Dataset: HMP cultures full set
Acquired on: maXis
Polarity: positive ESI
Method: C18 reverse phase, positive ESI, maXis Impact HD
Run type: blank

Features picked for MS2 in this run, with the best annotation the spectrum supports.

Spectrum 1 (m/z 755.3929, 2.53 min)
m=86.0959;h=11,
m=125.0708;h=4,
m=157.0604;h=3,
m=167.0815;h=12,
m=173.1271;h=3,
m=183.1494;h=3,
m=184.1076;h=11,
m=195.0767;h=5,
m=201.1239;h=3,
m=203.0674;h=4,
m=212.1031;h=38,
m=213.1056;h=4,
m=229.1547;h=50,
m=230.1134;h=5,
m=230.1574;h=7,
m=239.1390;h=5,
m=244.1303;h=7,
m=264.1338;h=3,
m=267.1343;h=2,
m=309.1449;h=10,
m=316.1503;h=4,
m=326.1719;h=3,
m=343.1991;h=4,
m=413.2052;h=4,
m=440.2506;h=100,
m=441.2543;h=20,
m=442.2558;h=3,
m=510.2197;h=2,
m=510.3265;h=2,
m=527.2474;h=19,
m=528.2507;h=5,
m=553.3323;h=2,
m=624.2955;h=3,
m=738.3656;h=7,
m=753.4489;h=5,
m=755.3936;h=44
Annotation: Likely formula C33H54N8O12 ([M+H]+, ion C33H55N8O12+). Estimated probability 0.96.
Peak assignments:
  86.0959 C5H12N+
  167.0815 C8H11N2O2+
  184.1076 C8H14N3O2+
  195.0767 C9H11N2O3+
  203.0674 C8H7N6O+
  212.1031 C9H14N3O3+
  229.1547 C11H21N2O3+
  239.1390 C12H19N2O3+
  244.1303 C11H14N7+
  527.2474 C26H39O11+
  738.3656 C33H52N7O12+ (loss of NH3)
  755.3936 precursor

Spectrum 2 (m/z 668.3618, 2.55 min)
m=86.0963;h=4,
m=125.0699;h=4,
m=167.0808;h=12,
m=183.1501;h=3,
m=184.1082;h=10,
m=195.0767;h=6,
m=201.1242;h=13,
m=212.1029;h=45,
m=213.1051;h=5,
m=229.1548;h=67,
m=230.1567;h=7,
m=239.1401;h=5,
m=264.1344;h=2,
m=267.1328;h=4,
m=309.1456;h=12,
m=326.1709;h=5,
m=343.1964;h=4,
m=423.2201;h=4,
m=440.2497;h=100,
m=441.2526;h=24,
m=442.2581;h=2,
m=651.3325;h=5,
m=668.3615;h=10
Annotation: Likely formula C30H49N7O10 ([M+H]+, ion C30H50N7O10+). Class: Peptidomimetics. Estimated probability 0.98.
Peak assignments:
  125.0699 C6H9N2O+
  167.0808 C8H11N2O2+
  184.1082 C8H14N3O2+
  195.0767 C9H11N2O3+
  212.1029 C9H14N3O3+
  229.1548 C11H21N2O3+
  267.1328 C13H19N2O4+
  309.1456 C16H17N6O+
  651.3325 C30H47N6O10+ (loss of NH3)
  668.3615 precursor

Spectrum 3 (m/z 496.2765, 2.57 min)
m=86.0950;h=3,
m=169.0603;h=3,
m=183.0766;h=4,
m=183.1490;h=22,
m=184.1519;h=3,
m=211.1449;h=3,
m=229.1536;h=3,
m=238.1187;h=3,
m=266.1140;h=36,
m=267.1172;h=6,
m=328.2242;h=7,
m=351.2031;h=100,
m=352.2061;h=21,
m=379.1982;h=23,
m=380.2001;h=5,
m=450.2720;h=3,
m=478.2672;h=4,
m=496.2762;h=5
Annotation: Likely formula C23H37N5O7 ([M+H]+, ion C23H38N5O7+). Class: Polypeptides. Estimated probability 0.97.
Peak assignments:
  183.0766 C8H11N2O3+
  183.1490 C10H19N2O+
  496.2762 precursor
Ranked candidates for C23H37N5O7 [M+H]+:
  CCC(C)C(NC(=O)C1CCCN1C(=O)CNC(=O)C1CCC(=O)N1)C(=O)NC(C(=O)O)C(C)C (in silico): 0.15
  CC(C)CC(NC(=O)C1CCCN1C(=O)CNC(=O)C1CCC(=O)N1)C(=O)NC(C(=O)O)C(C)C (in silico): 0.04
  something else: 0.81

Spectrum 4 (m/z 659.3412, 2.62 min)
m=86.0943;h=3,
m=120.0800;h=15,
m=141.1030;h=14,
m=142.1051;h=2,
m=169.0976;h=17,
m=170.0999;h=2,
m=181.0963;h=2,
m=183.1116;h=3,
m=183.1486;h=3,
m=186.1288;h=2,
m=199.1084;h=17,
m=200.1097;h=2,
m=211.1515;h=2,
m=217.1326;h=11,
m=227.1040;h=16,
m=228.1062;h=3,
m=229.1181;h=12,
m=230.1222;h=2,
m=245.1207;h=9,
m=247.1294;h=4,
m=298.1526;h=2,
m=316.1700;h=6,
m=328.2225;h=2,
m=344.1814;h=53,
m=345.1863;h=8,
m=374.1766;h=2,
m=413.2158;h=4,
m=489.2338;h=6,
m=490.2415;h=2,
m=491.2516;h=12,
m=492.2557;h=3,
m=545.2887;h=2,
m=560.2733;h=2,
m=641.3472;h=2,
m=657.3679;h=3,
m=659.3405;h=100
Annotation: Likely formula C32H46N6O9 ([M+H]+, ion C32H47N6O9+). Class: Carboxylic acids and derivatives. Estimated probability 0.96.
Peak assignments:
  120.0800 C8H10N+
  169.0976 C8H13N2O2+
  183.1116 C9H15N2O2+
  183.1486 C10H19N2O+
  217.1326 C13H17N2O+
  227.1040 C11H11N6+
  247.1294 C11H15N6O+
  328.2225 C16H30N3O4+
  344.1814 C15H26N3O6+
  489.2338 C24H33N4O7+ (loss of C8H14N2O2)
  490.2415 C26H36NO8+ (loss of C6H11N5O)
  491.2516 C29H35N2O5+ (loss of C3H12N4O4)
  545.2887 C23H41N6O9+ (loss of C9H6)
  659.3405 precursor
Ranked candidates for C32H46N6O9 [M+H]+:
  CC(N)C(=O)N1CCCC1C(=O)NC(Cc1ccccc1)C(=O)N1CCCC1C(=O)NC(CCC(=O)O)C(=O)NC(C(=O)O)C(C)C (in silico): 0.22
  something else: 0.78

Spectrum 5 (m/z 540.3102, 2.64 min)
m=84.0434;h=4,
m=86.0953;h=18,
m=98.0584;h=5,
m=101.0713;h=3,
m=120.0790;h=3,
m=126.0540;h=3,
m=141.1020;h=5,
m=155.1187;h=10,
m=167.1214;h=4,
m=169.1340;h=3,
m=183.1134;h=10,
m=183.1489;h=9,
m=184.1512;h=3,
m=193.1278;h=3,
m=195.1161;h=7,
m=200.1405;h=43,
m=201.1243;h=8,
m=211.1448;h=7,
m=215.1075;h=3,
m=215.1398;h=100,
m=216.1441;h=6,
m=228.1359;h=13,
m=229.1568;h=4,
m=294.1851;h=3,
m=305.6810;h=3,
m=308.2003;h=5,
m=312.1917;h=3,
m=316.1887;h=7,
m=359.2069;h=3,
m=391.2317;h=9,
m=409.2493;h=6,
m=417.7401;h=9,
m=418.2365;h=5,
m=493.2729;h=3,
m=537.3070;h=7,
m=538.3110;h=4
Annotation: Unassigned.

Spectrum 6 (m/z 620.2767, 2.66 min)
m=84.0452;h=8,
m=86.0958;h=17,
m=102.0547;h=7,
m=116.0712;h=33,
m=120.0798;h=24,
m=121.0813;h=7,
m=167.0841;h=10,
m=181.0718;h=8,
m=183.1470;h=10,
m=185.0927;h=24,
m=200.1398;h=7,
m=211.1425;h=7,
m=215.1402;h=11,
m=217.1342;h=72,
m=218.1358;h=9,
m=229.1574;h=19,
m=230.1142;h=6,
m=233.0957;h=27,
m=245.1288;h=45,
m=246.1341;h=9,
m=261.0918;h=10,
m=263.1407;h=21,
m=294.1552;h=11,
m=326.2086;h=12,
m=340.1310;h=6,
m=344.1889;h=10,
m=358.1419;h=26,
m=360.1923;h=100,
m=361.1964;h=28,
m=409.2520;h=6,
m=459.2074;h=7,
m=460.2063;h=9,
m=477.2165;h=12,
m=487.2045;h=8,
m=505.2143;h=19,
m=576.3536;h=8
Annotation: Likely formula C29H41N5O8S ([M+H]+, ion C29H42N5O8S+). Estimated probability 0.94.
Peak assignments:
  86.0958 C5H12N+
  102.0547 C4H8NO2+
  116.0712 C5H10NO2+
  120.0798 C8H10N+
  181.0718 C7H9N4O2+
  215.1402 C13H17N3+•
  229.1574 C16H21O+
  245.1288 C14H17N2O2+
  326.2086 C13H32N3O4S+
  358.1419 C15H24N3O5S+
  477.2165 C23H33N4O5S+ (loss of C6H9NO3)
Ranked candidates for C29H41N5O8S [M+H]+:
  CSCCC(NC(=O)C(N)CCC(=O)O)C(=O)N1CCCC1C(=O)NC(Cc1ccccc1)C(=O)N1CCCC1C(=O)O (in silico): 0.23
  something else: 0.77

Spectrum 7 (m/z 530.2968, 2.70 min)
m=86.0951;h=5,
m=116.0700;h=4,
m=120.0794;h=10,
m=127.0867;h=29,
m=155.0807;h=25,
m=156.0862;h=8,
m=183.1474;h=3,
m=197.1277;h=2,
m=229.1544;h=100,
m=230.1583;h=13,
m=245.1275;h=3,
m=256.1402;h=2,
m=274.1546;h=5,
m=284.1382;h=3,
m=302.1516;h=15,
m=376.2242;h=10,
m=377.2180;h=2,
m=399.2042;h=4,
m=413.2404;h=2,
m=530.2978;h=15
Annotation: Likely formula C27H39N5O6 ([M+H]+, ion C27H40N5O6+). Class: Polypeptides. Estimated probability 0.96.
Peak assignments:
  116.0700 C5H10NO2+
  127.0867 C6H11N2O+
  155.0807 C7H11N2O2+
  229.1544 C11H21N2O3+
  274.1546 C15H20N3O2+
  302.1516 C18H22O4+•
  530.2978 precursor
Ranked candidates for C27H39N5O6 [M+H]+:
  CCC(C)C(NC(=O)C1CCCN1C(=O)C(Cc1ccccc1)NC(=O)C1CCCN1C(=O)CN)C(=O)O: 0.49
  CC(C)CC(NC(=O)C1CCCN1C(=O)C(Cc1ccccc1)NC(=O)C1CCCN1C(=O)CN)C(=O)O: 0.21
  something else: 0.30

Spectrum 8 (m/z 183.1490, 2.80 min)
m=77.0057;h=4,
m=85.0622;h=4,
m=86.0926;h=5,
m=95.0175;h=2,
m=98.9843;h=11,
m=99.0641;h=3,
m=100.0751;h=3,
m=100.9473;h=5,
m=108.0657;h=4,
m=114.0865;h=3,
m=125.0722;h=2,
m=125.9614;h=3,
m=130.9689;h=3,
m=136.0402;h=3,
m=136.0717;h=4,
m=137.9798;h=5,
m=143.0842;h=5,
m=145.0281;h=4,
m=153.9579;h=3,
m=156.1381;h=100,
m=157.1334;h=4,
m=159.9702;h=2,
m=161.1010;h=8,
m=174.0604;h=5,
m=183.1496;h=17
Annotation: The ion is C10H19N2O+. Possibly formed in the source. Estimated probability 0.96.
Peak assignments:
  156.1381 C9H18NO+ (loss of HCN)
  183.1496 precursor

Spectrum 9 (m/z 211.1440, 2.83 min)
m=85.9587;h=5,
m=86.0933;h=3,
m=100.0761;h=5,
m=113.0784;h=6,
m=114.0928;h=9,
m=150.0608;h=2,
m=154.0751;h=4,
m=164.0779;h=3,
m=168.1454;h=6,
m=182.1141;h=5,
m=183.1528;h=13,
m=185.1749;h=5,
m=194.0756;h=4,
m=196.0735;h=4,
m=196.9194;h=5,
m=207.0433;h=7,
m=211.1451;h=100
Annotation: No annotation.

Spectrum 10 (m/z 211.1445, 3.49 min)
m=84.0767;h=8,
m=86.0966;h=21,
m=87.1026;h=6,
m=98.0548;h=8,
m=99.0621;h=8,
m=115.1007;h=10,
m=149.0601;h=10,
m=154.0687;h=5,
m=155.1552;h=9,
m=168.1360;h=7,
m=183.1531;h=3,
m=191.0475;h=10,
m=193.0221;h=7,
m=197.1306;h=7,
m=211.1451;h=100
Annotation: No annotation.

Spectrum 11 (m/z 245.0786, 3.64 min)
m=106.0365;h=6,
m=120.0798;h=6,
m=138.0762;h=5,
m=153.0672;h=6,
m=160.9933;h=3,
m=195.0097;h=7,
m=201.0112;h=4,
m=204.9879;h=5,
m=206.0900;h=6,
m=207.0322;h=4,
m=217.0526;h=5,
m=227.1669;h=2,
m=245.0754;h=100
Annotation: Not annotated.

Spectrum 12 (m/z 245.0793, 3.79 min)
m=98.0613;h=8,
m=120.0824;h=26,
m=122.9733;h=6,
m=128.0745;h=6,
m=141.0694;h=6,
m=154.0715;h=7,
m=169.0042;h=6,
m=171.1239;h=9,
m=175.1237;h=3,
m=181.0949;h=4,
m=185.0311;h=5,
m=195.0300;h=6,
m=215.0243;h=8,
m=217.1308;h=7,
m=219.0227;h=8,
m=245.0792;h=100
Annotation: Not annotated.

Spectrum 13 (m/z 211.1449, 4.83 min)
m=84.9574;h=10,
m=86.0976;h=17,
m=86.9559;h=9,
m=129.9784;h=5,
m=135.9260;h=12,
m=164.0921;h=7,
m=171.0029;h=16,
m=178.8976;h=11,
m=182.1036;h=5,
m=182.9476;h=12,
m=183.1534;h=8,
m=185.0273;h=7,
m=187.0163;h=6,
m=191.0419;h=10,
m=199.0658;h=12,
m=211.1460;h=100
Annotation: Unassigned.

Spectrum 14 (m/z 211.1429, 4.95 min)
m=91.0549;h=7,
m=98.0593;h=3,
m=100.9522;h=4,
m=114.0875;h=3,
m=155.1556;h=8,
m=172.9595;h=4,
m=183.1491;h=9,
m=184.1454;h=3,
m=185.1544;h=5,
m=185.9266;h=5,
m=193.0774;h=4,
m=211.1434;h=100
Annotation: Unknown.

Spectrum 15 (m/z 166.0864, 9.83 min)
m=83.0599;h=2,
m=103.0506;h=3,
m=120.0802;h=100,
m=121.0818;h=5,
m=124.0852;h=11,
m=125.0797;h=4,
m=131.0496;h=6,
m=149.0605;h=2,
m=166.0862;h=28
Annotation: [M+H]+ of Phenylalanine (C9H11NO2); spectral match. NC(Cc1ccccc1)C(=O)O. Compound class: Organic acids and derivatives > Carboxylic acids and derivatives.
Peak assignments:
  120.0802 C8H10N+ (loss of CH2O2)
  131.0496 C9H7O+ (loss of H2O + NH3)
  166.0862 precursor
